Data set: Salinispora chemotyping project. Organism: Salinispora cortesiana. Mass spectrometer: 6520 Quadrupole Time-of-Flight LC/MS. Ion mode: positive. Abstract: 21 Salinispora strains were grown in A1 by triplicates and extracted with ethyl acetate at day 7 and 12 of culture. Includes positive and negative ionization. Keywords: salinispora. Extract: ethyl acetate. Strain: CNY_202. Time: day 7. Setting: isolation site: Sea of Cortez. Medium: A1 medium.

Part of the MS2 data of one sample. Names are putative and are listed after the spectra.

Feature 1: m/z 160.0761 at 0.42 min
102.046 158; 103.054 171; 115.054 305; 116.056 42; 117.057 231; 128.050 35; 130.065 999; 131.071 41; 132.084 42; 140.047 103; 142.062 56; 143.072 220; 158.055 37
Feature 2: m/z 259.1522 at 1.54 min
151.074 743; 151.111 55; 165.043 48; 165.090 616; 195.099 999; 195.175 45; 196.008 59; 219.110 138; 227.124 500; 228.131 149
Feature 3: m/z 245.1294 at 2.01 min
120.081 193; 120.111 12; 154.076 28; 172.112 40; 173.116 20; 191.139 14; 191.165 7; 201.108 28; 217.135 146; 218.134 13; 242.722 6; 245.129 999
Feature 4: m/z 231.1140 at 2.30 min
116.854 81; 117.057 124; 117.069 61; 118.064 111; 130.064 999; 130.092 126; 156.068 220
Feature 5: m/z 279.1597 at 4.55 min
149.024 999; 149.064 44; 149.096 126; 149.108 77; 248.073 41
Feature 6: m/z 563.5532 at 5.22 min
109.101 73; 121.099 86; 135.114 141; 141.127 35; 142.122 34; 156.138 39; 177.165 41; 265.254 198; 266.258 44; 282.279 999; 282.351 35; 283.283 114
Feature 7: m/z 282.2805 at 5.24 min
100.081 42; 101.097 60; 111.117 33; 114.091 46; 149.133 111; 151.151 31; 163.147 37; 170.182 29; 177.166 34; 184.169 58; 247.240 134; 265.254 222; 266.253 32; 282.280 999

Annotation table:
1 (160.0761): Ion C10H10NO+, likely [M+H]+ of C10H9NO; structure open. Confidence 0.99.
Annotated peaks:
- 143.072 C10H9N+•
- 130.065 C9H8N+ (CH2O lost)
- 117.057 C8H7N+•
- 115.054 C9H7+ (CH3NO lost)
- 103.054 C8H7+ (C2H3NO lost)
- 102.046 C8H6+•
2 (259.1522): Ion C9H19N6O3+, likely [M+H]+ of C9H18N6O3; structure open.
Possible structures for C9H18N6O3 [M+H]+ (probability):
- COCNc1nc(NCOC)nc(NCOC)n1 (45%)
- COCNc1nc(N)nc(N(COC)COC)n1 (24%)
- other (31%)
Annotated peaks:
- 228.131 C8H16N6O2+•
- 227.124 C8H15N6O2+ (CH4O lost)
- 195.099 C7H11N6O+ (C2H8O2 lost)
- 165.090 C8H11N3O+•
- 151.074 C7H9N3O+•
3 (245.1294): cyclo(L-Phe-D-Pro), O=C1NC(Cc2ccccc2)C(=O)N2CCCC12 or a close isomer (C14H16N2O2, [M+H]+). Confidence 0.92.
Possible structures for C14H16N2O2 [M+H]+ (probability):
- cyclo(L-Phe-D-Pro), O=C1NC(Cc2ccccc2)C(=O)N2CCCC12 (92%)
- other (8%)
Annotated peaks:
- 245.129 C14H17N2O2+ precursor
- 217.135 C13H17N2O+ (CO lost)
- 172.112 C12H14N+ (C2H3NO2 lost)
- 120.081 C8H10N+
4 (231.1140): Ion C13H15N2O2+, likely [M+H]+ of C13H14N2O2; structure open.
Annotated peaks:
- 156.068 C10H8N2+•
- 130.064 C9H8N+
- 118.064 C8H8N+
- 117.069 C9H9+
- 117.057 C8H7N+•
5 (279.1597): Ion C16H23O4+, likely [M+H]+ of C16H22O4; structure open.
Possible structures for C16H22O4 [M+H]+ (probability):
- Dibutyl phthalate, CCCCOC(=O)c1ccccc1C(=O)OCCCC (30%)
- Diisobutyl phthalate, CC(C)COC(=O)c1ccccc1C(=O)OCC(C)C (8%)
- Octyl hydrogen phthalate, CCCCCCCCOC(=O)c1ccccc1C(=O)O (4%)
- other (58%)
Annotated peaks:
- 149.096 C10H13O+
- 149.024 C8H5O3+
6 (563.5532): Composition C36H71N2O2+; not identified further.
Annotated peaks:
- 282.279 C18H36NO+
- 265.254 C18H33O+
- 109.101 C8H13+
7 (282.2805): Composition C18H36NO+; not identified further. Possibly formed in the source.
Annotated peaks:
- 282.280 C18H36NO+ precursor
- 265.254 C18H33O+ (NH3 lost)
- 247.240 C18H31+ (H2O + NH3 lost)
- 184.169 C11H22NO+ (C7H14 lost)
- 149.133 C11H17+
- 114.091 C6H12NO+
- 111.117 C8H15+
- 101.097 C6H13O+
